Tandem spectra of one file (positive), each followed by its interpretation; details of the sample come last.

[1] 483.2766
107.0913 9
121.1058 9
133.1052 10 C7H17S+
135.1210 17
145.1052 14 C8H17S+
147.1209 23 C8H19S+
149.1366 9
159.1206 19 C9H19S+
161.1363 16 C9H21S+
171.1206 10 C10H19S+
173.1359 13 C10H21S+
175.1490 9 C13H19+
187.1515 18 C11H23S+
201.1660 18 C12H25S+
213.1660 16 C13H25S+
215.1797 19 C16H23+
227.1810 9
229.1973 11 C14H29S+
231.1761 9
239.1800 9 C18H23+
241.1965 9
253.1960 42
255.2113 10
257.1924 11 C15H29OS+
259.2071 11
271.2061 36
273.2220 15
281.2253 11 C21H29+
297.2564 10 C22H33+
299.2344 11 C21H31O+
349.2856 12
367.2998 78 C23H43OS+
368.3011 22
385.3083 100 C26H41O2+ (loss of H2O4S)
386.3104 24
403.3183 27 C26H43O3+ (loss of SO3)
Call: Composition C26H43O6S+; not identified further. Class: Steroids and steroid derivatives. Confidence 1.00. tR 4.5 min.

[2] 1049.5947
253.1967 4
255.2123 4
271.2058 20 C19H27O+
272.2105 4
273.2217 16
274.2258 5
367.2989 5
379.2968 6
385.3105 30
386.3117 6
397.3075 25
398.3121 7
399.3243 18
400.3293 5
403.3198 87
404.3238 24
415.3199 46
416.3206 16
417.3343 100
418.3378 28
421.3287 5
433.3294 7
435.3427 8
451.3382 4
453.3517 5
464.2846 12
465.2689 13
466.2743 4
477.2670 7
483.2766 55
484.2793 15
495.2750 29
496.2810 8
497.2885 16
498.2940 6
889.6818 4
Call: Composition C52H93N2O15S2+; not identified further. This ion alone may not settle the call. Confidence 0.91. tR 4.6 min.

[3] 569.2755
135.1178 2
139.0764 1
149.1420 1
172.1341 1
175.0826 1
183.1206 2
184.0785 1
253.1959 1
254.2045 1
271.1780 2
271.2118 1
319.2242 1
395.2936 2
415.3114 4
416.3319 1
433.3413 1
453.2134 2
453.2958 4
455.2940 1
455.3287 1
469.3290 1
471.2995 6
472.3092 3
473.2963 3
473.3237 3
474.3552 1
489.1585 1
489.3173 100 C27H46NaO6+ (loss of SO3)
490.1857 1
490.3197 27
491.2078 2
491.3316 28
492.2562 1
492.3426 6
549.2170 1
567.2225 1
Call: Ion C27H46NaO9S+, likely [M+Na]+ of C27H46O9S; structure open. Confidence 0.96. tR 4.4 min.

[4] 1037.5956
129.0942 3
135.1233 1
247.2047 1
253.1952 2
349.2861 2
367.2990 25
368.3034 5
369.3022 1
385.1845 1
385.3084 84 C26H41O2+
386.3128 23
387.3190 3
403.3190 100 C26H43O3+
404.3222 25
405.3259 4
415.3192 1
421.3295 21 C26H45O4+
422.3339 5
433.3326 2
439.3422 27
440.3436 7
441.3454 1
462.2755 1
465.2599 1
483.2765 7
484.2762 2
491.3348 2
859.6727 1
877.6796 6
878.6806 4
879.6804 2
957.6447 2
Call: Composition C52H93O16S2+; not identified further. Class: Steroids and steroid derivatives. Confidence 0.99. tR 4.5 min.
Possible structures for C26H46O8S [2M+H]+ (probability): CC(CCC(CCO)OS(=O)(=O)O)C1CCC2C3C(O)CC4CC(O)CCC4(C)C3CC(O)C12C, p=30% | CC(CCC(O)CCOS(=O)(=O)O)C1CCC2C3C(O)CC4CC(O)CCC4(C)C3CC(O)C12C (in silico), p=3% | none of these, p=67%

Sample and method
Source given for the study: animalia
MS platform: maXis
Preparation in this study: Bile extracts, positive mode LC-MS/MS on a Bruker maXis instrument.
Material: bile
Method: positive mode LC-MS/MS, maXis
Dataset: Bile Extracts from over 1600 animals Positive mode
